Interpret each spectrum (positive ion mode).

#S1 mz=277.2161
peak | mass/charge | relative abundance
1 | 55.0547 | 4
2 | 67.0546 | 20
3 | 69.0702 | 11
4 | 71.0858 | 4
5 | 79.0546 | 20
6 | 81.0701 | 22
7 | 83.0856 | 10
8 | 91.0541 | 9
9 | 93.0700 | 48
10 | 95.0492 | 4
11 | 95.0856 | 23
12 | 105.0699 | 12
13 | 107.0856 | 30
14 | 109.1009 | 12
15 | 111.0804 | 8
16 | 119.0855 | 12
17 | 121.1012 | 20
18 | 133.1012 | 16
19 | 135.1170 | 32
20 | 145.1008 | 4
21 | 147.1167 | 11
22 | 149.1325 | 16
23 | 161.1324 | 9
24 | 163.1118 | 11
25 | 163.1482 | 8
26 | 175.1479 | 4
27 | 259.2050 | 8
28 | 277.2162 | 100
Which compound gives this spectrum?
Ion formula C18H29O2+; adduct and structure open. Eluted at 5.6 min.

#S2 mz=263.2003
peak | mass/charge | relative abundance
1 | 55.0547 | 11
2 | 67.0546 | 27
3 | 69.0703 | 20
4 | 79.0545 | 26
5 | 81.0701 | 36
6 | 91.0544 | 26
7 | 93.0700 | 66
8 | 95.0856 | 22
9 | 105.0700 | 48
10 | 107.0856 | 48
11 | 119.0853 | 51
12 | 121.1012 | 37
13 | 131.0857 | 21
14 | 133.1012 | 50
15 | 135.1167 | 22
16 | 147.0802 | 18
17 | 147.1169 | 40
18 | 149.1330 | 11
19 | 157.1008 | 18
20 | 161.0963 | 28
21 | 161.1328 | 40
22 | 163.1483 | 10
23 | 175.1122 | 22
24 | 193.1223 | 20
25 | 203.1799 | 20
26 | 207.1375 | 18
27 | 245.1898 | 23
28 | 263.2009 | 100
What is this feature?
Ion formula C17H27O2+; adduct and structure open. Eluted at 5.8 min.

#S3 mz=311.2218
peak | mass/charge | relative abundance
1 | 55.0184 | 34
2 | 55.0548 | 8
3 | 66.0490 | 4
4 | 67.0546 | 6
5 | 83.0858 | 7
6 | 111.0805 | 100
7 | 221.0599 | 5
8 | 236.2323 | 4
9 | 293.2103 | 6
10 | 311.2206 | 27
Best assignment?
Ion formula C18H31O4+; adduct and structure open. Another ion of the same compound would help confirm this. Eluted at 5.8 min.

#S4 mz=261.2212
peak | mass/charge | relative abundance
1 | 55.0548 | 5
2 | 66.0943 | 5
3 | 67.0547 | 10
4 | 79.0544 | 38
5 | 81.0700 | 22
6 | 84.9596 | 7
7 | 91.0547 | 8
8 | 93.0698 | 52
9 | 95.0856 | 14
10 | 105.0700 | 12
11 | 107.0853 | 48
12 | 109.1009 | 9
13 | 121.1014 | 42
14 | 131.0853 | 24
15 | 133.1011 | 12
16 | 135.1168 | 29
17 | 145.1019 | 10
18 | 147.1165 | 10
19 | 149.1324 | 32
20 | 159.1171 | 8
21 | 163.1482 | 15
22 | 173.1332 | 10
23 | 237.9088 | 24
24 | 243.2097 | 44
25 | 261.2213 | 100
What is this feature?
Ion formula C18H29O+; adduct and structure open. Eluted at 5.8 min.

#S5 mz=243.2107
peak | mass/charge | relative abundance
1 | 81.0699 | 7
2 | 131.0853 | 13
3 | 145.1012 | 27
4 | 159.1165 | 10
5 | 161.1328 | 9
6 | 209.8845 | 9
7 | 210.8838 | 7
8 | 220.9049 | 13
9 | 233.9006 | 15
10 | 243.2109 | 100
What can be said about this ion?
Ion formula C18H27+; adduct and structure open. Eluted at 5.9 min.

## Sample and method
Source: Mus musculus
Acquired on: Q Exactive
Method: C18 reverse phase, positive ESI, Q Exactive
Sex: female
Extract: methanol-water (1:1)
Material: uterus
Title: ABX 3D Mouse Plates 17-21
